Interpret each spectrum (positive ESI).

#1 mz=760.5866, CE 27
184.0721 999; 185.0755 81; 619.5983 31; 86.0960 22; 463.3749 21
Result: C42H83NO8P+; most likely C42H82NO8P as [M+H]+. No structure assigned. RT 13.4 min.
Peak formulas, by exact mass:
m/z 184.0721 C5H15NO4P+

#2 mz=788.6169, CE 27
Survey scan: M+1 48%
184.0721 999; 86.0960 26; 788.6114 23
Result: C44H87NO8P+; most likely C44H86NO8P as [M+H]+. No structure assigned. RT 13.4 min.
Peak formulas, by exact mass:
m/z 788.6114 precursor
m/z 184.0721 C5H15NO4P+

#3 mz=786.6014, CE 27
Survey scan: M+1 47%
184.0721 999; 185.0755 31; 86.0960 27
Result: Composition C44H85NO8P+; not identified further. Class: Glycerophospholipids. RT 13.4 min.
Peak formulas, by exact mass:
m/z 184.0721 C5H15NO4P+

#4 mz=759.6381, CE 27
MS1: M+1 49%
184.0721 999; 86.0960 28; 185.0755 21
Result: [M+H]+ of SM 38:1;O2, C43H87N2O6P. RT 13.4 min.
Peak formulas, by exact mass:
m/z 184.0721 C5H15NO4P+

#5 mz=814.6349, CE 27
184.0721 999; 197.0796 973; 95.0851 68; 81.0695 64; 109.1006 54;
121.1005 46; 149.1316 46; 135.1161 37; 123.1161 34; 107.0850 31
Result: C46H89NO8P+; most likely C46H88NO8P as [M+H]+. No structure assigned. RT 13.4 min.
Peak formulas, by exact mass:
m/z 197.0796 C10H13O4+
m/z 184.0721 C5H15NO4P+
m/z 149.1316 C11H17+
m/z 121.1005 C9H13+
m/z 109.1006 C8H13+
m/z 95.0851 C7H11+
m/z 81.0695 C6H9+

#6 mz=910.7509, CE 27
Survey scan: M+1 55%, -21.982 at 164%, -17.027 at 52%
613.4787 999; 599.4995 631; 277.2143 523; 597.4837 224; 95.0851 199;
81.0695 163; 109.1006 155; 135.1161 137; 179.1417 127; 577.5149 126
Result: Ion formula probably C57H100NO7+. RT 13.5 min.
Peak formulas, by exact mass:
m/z 613.4787 C39H65O5+
m/z 599.4995 C39H67O4+
m/z 597.4837 C39H65O4+
m/z 577.5149 C37H69O4+
m/z 277.2143 C18H29O2+
m/z 179.1417 C12H19O+
m/z 135.1161 C10H15+
m/z 109.1006 C8H13+
m/z 95.0851 C7H11+
m/z 81.0695 C6H9+

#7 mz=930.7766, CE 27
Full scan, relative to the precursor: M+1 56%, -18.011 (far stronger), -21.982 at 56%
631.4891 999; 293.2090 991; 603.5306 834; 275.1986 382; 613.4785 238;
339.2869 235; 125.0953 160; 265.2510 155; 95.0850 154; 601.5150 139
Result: Tentative: TG 54:5;O2 (C57H100O8, [M+NH4]+). Sum composition; the individual chains are not resolved. RT 13.5 min.
Peak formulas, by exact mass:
m/z 631.4891 C39H67O6+
m/z 603.5306 C39H71O4+
m/z 601.5150 C39H69O4+
m/z 339.2869 C21H39O3+
m/z 293.2090 C18H29O3+
m/z 265.2510 C18H33O+

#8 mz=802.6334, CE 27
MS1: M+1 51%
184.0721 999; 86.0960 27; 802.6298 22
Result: Level 3: PC 37:1 | C45H88NO8P | [M+H]+. RT 13.5 min.
Peak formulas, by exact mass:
m/z 802.6298 precursor
m/z 184.0721 C5H15NO4P+

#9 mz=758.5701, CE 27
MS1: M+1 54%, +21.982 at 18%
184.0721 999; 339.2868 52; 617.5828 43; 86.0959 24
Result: Level 3: PC 34:2 | C42H80NO8P | [M+H]+. RT 13.5 min.
Peak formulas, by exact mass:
m/z 617.5828 C41H77O3+
m/z 339.2868 C21H39O3+
m/z 184.0721 C5H15NO4P+

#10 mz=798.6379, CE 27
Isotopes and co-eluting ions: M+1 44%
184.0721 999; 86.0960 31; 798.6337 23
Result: C46H89NO7P+; most likely C46H88NO7P as [M+H]+. No structure assigned. Class: Glycerophospholipids. RT 13.5 min.
Peak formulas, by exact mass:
m/z 798.6337 precursor
m/z 184.0721 C5H15NO4P+

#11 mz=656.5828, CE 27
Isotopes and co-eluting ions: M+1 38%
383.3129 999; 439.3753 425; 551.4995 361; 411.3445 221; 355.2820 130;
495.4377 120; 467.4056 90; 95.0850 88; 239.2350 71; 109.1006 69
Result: Lipid: TG 36:0 (C39H74O6, [M+NH4]+). RT 13.5 min.
Peak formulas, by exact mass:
m/z 551.4995 C35H67O4+
m/z 495.4377 C31H59O4+
m/z 467.4056 C29H55O4+
m/z 439.3753 C27H51O4+
m/z 411.3445 C25H47O4+
m/z 383.3129 C23H43O4+
m/z 355.2820 C21H39O4+
m/z 239.2350 C16H31O+
m/z 109.1006 C8H13+
m/z 95.0850 C7H11+

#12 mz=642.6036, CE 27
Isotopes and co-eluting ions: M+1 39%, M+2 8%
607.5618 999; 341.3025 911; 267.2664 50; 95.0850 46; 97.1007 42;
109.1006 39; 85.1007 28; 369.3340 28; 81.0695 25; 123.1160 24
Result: Lipid: DG 18:0_18:0 (C39H76O5, [M+NH4]+). RT 13.5 min.
Peak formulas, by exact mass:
m/z 607.5618 C39H75O4+
m/z 341.3025 C21H41O3+
m/z 267.2664 C18H35O+
m/z 97.1007 C7H13+
m/z 95.0850 C7H11+

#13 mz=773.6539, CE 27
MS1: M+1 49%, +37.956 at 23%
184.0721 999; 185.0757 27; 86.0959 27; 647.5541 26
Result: Lipid: SM 39:1;O2 (C44H89N2O6P, [M+H]+). RT 13.5 min.
Peak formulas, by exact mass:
m/z 184.0721 C5H15NO4P+

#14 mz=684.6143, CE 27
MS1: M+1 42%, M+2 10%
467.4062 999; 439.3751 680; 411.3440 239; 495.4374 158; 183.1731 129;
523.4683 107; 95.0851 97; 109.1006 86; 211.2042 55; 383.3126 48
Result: triacylglycerol; TG 38:0; C41H78O6; [M+NH4]+. RT 13.5 min.
Peak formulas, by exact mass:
m/z 523.4683 C33H63O4+
m/z 495.4374 C31H59O4+
m/z 467.4062 C29H55O4+
m/z 439.3751 C27H51O4+
m/z 411.3440 C25H47O4+
m/z 383.3126 C23H43O4+
m/z 211.2042 C14H27O+
m/z 183.1731 C12H23O+
m/z 109.1006 C8H13+
m/z 95.0851 C7H11+

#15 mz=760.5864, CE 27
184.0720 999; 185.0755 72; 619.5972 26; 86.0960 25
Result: C42H83NO8P+; most likely C42H82NO8P as [M+H]+. No structure assigned. Class: Glycerophospholipids. RT 13.5 min.
Peak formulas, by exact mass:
m/z 184.0720 C5H15NO4P+

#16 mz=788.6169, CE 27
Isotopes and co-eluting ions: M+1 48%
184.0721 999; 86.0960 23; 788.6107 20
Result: C44H87NO8P+; most likely C44H86NO8P as [M+H]+. No structure assigned. RT 13.5 min.
Peak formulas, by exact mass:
m/z 788.6107 precursor
m/z 184.0721 C5H15NO4P+

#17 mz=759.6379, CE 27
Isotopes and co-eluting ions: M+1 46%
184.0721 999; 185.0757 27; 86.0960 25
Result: [M+H]+ of SM 38:1;O2, C43H87N2O6P. RT 13.5 min.
Peak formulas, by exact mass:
m/z 184.0721 C5H15NO4P+

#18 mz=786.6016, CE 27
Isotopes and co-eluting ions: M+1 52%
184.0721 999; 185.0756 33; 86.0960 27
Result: Composition C44H85NO8P+; not identified further. RT 13.5 min.
Peak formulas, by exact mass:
m/z 184.0721 C5H15NO4P+

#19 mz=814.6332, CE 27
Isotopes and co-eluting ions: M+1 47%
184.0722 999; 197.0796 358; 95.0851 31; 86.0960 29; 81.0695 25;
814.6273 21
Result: Level 3: PC 38:2 | C46H88NO8P | [M+H]+. RT 13.6 min.
Peak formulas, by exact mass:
m/z 814.6273 precursor
m/z 197.0796 C10H13O4+
m/z 184.0722 C5H15NO4P+

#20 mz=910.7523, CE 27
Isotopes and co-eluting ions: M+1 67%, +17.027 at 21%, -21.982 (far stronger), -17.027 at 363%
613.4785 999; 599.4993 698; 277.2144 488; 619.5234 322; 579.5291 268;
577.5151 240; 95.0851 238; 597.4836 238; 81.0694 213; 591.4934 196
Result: Ion formula probably C57H100NO7+. RT 13.6 min.
Peak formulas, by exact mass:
m/z 619.5234 C39H71O5+
m/z 613.4785 C39H65O5+
m/z 599.4993 C39H67O4+
m/z 597.4836 C39H65O4+
m/z 591.4934 C37H67O5+
m/z 579.5291 C37H71O4+
m/z 577.5151 C37H69O4+
m/z 277.2144 C18H29O2+
m/z 95.0851 C7H11+
m/z 81.0694 C6H9+

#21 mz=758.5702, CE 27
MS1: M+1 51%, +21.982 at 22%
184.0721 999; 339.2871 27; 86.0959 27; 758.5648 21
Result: [M+H]+ of PC 34:2, C42H80NO8P (rule-based lipid annotation). RT 13.6 min.
Peak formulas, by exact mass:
m/z 758.5648 precursor
m/z 184.0721 C5H15NO4P+

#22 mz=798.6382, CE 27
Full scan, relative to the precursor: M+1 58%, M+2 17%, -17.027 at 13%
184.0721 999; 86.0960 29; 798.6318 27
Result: Lipid: PC O-38:3 (C46H88NO7P, [M+H]+). RT 13.6 min.
Peak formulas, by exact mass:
m/z 798.6318 precursor
m/z 184.0721 C5H15NO4P+

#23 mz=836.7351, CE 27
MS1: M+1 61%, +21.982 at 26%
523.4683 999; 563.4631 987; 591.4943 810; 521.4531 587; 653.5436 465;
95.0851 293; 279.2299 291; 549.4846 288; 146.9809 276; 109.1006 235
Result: Composition C51H98NO7+; not identified further. RT 13.7 min.
Peak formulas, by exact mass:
m/z 591.4943 C37H67O5+
m/z 563.4631 C35H63O5+
m/z 549.4846 C35H65O4+
m/z 523.4683 C33H63O4+
m/z 521.4531 C33H61O4+
m/z 279.2299 C18H31O2+
m/z 109.1006 C8H13+
m/z 95.0851 C7H11+

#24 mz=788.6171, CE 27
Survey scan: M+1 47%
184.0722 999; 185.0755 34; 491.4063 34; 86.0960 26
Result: Lipid: PC 36:1 (C44H86NO8P, [M+H]+). RT 13.7 min.
Peak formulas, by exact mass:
m/z 184.0722 C5H15NO4P+

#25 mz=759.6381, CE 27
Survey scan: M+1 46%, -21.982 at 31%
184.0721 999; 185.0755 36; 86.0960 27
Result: [M+H]+ of SM 38:1;O2, C43H87N2O6P. RT 13.7 min.
Peak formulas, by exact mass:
m/z 184.0721 C5H15NO4P+

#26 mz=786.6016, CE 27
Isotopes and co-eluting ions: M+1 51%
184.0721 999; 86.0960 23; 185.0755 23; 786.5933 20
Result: Composition C44H85NO8P+; not identified further. Class: Glycerophospholipids. RT 13.7 min.
Peak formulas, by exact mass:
m/z 786.5933 precursor
m/z 184.0721 C5H15NO4P+

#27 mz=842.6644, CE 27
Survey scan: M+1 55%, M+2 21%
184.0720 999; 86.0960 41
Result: Fragments are those of a phosphatidylcholine. Mass fits PC 40:2, C48H92NO8P, as [M+H]+. RT 13.7 min.
Peak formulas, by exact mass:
m/z 184.0720 C5H15NO4P+
m/z 86.0960 C5H12N+

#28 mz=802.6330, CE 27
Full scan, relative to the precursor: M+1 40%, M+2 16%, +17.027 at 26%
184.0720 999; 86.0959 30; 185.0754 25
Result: phosphatidylcholine; PC 37:1; C45H88NO8P; [M+H]+. Sum composition; the individual chains are not resolved. RT 13.7 min.
Peak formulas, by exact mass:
m/z 184.0720 C5H15NO4P+

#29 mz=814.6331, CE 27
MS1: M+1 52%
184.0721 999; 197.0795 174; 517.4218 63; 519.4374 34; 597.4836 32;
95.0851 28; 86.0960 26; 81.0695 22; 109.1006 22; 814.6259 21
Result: PC 38:2, C46H88NO8P, [M+H]+; phosphatidylcholine by its class-specific fragments. RT 13.7 min.
Peak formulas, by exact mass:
m/z 814.6259 precursor
m/z 517.4218 C33H57O4+
m/z 197.0795 C10H13O4+
m/z 184.0721 C5H15NO4P+

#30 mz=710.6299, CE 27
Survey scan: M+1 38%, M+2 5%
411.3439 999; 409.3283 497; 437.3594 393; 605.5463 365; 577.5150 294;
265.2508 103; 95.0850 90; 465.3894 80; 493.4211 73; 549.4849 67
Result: Lipid: TG 40:1 (C43H80O6, [M+NH4]+). RT 13.7 min.
Peak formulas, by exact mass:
m/z 605.5463 C39H73O4+
m/z 577.5150 C37H69O4+
m/z 549.4849 C35H65O4+
m/z 493.4211 C31H57O4+
m/z 465.3894 C29H53O4+
m/z 437.3594 C27H49O4+
m/z 411.3439 C25H47O4+
m/z 409.3283 C25H45O4+
m/z 265.2508 C18H33O+
m/z 95.0850 C7H11+

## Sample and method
Organism or sample type: Helicoverpa armigera
Acquired on: Thermo Fusion Tribrid Orbitrap
Study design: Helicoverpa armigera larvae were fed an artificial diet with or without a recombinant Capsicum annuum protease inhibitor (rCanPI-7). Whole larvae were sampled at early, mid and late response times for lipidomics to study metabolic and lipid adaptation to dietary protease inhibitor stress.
Sample metadata: material: whole larvae; method: positive mode; medium: artificial diet; time: early response (0.5-6 h); treatment: artificial diet (control)
Study: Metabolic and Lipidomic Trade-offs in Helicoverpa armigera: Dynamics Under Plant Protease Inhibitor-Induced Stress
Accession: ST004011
